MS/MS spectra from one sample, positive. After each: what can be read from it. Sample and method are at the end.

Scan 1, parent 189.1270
119.0853 4 C9H11+ loss of C4H6O
133.1011 3 C10H13+ loss of C3H4O
145.1011 9 C11H13+ loss of C2H4O
147.0806 4 C10H11O+ loss of C3H6
147.1168 7 C11H15+ loss of C2H2O
156.0932 14 C12H12+•
159.1167 10 C12H15+ loss of CH2O
171.1168 48 C13H15+ loss of H2O
174.1037 4
189.1273 100 C13H17O+ (precursor)
ID: The ion is C13H17O+. (p = 1.00). It comes off at 11.2 min.

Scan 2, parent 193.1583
107.0854 7 C8H11+ loss of C5H10O
121.1011 5 C9H13+ loss of C4H8O
123.0803 15 C8H11O+ loss of C5H10
133.1011 9 C10H13+ loss of C3H8O
135.1168 22 C10H15+ loss of C3H6O
137.0960 22 C9H13O+ loss of C4H8
149.0233 17
151.1117 5 C10H15O+ loss of C3H6
175.1481 41 C13H19+ loss of H2O
193.1586 100 C13H21O+ (precursor)
ID: C13H21O+; most likely C13H20O as [M+H]+. No structure assigned. (p = 0.80). It comes off at 10.4 min.
Ranked candidates for C13H20O [M+H]+: beta-ionone, CC(=O)C=CC1=C(C)CCCC1(C)C (26%); not listed (74%)

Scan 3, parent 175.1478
81.0696 3 C6H9+ loss of C7H10
93.0696 1 C7H9+ loss of C6H10
95.0852 3 C7H11+ loss of C6H8
105.0696 5 C8H9+ loss of C5H10
107.0853 2 C8H11+ loss of C5H8
119.0853 18 C9H11+ loss of C4H8
133.1010 25 C10H13+ loss of C3H6
147.1166 7 C11H15+ loss of C2H4
160.1242 1
175.1479 100 C13H19+ (precursor)
ID: The ion is C13H19+. (p = 1.00). It comes off at 10.4 min.

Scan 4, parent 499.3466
57.0333 44 C3H5O+
59.0489 40 C3H7O+
73.0281 15 C3H5O2+
75.0438 100 C3H7O2+
91.0388 10 C3H7O3+
97.0645 8 C6H9O+
115.0752 28 C6H11O2+
117.0906 13 C6H13O2+
133.0857 65 C6H13O3+
191.1279 5 C9H19O4+
ID: The ion is C24H51O10+. (p = 0.97). It comes off at 11.0 min.

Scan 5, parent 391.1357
107.0852 2 C8H11+
109.1007 2 C8H13+
149.0231 35 C8H5O3+
167.0334 2 C8H7O4+
251.1246 3 C12H20NaO4+
263.9472 3
277.0678 21 C12H14NaO6+
339.9764 3
373.2216 9
391.1357 100 C18H24NaO8+ (precursor)
ID: The ion is C18H24NaO8+. (p = 0.91). It comes off at 10.5 min.

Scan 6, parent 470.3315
59.0488 24 C3H7O+
77.0594 3
117.0542 100 C5H9O3+
117.0906 2
135.0648 2
ID: C22H48NO9+; most likely C22H44O9 as [M+NH4]+. No structure assigned. (p = 0.93). It comes off at 10.9 min.

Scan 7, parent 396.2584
59.0488 36 C3H7O+
97.0645 2
101.0592 7 C5H9O2+
103.0749 18 C5H11O2+
115.0749 13 C6H11O2+
117.0907 3
131.0699 100 C6H11O3+
ID: C18H38NO8+; most likely C18H34O8 as [M+NH4]+. No structure assigned. (p = 0.93). It comes off at 10.6 min.

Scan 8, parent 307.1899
109.0643 3
123.0802 7 C8H11O+
127.0752 3
151.0751 100 C9H11O2+
189.1271 28 C13H17O+
207.1377 41 C13H19O2+
213.1268 3
231.1374 2
289.1792 4
307.1880 6 C18H27O4+ (precursor)
ID: The ion is C18H27O4+. (p = 0.97). It comes off at 11.2 min.

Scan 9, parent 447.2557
243.1700 1
273.1671 1 C12H26NaO5+
311.2325 1
331.2066 2
371.2036 1 C17H32NaO7+ loss of C3H8O2
375.2346 3 C17H36NaO7+ loss of C3H4O2
389.2505 18 C18H38NaO7+ loss of C2H2O2
390.2540 3
429.2447 2 C20H38NaO8+ loss of H2O
447.2555 100 C20H40NaO9+ (precursor)
ID: C20H40NaO9+; most likely C20H40O9 as [M+Na]+. No structure assigned. Class: Carboxylic acids and derivatives. (p = 0.97). It comes off at 10.6 min.
Ranked candidates for C20H40O9 [M+Na]+: CC(O)COC(C)COC(C)COC(C)COC(C)COC(C)COCC(=O)O (in silico) (13%); CC(CO)OCC(C)OCC(C)OCC(C)OCC(C)OCC(C)OCC(=O)O (in silico) (5%); O=C(O)COCCCOCCCOCCCOCCCOCCCOCCCO (in silico) (3%); not listed (79%)

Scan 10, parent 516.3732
57.0333 11 C3H5O+
59.0487 19 C3H7O+
75.0437 23 C3H7O2+
89.0593 46 C4H9O2+
101.0593 12 C5H9O2+
115.0387 17 C5H7O3+
115.0751 11 C6H11O2+
117.0906 10 C6H13O2+
129.0908 31 C7H13O2+
133.0856 100 C6H13O3+
ID: C24H54NO10+; most likely C24H50O10 as [M+NH4]+. No structure assigned. Class: Organooxygen compounds. (p = 0.92). It comes off at 11.1 min.

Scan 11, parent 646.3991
89.0594 11 C4H9O2+
97.1009 3
125.0959 5 C8H13O+
133.0857 6 C6H13O3+
197.1169 5 C11H17O3+
215.1275 100 C11H19O4+
241.1433 3
259.1536 14 C13H23O5+
303.1798 6 C15H27O6+
ID: C29H60NO14+; most likely C29H56O14 as [M+NH4]+. No structure assigned. (p = 0.99). It comes off at 11.3 min.
Ranked candidates for C29H56O14 [M+NH4]+: O=C(O)CCCCCCCC(=O)OCCOCCOCCOCCOCCOCCOCCOCCOCCOCCO (in silico) (16%); not listed (84%)

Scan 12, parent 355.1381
103.0385 12 C4H7O3+
149.0229 100 C8H5O3+
167.0334 13 C8H7O4+
193.0491 38 C10H9O4+
217.0853 4
253.1064 70 C13H17O5+
269.0649 49 C12H13O7+ loss of C5H10O
279.1219 5 C15H19O5+ loss of C2H4O3
ID: C17H23O8+; most likely C17H22O8 as [M+H]+. No structure assigned. Class: Benzene and substituted derivatives. (p = 0.89). It comes off at 11.1 min.

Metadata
Source given for the study: environmental samples
MS platform: Q Exactive
Preparation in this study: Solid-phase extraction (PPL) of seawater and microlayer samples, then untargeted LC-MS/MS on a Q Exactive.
This injection: extract: solid-phase extraction (PPL); setting: seaspray mesocosm; material: filter
Dataset: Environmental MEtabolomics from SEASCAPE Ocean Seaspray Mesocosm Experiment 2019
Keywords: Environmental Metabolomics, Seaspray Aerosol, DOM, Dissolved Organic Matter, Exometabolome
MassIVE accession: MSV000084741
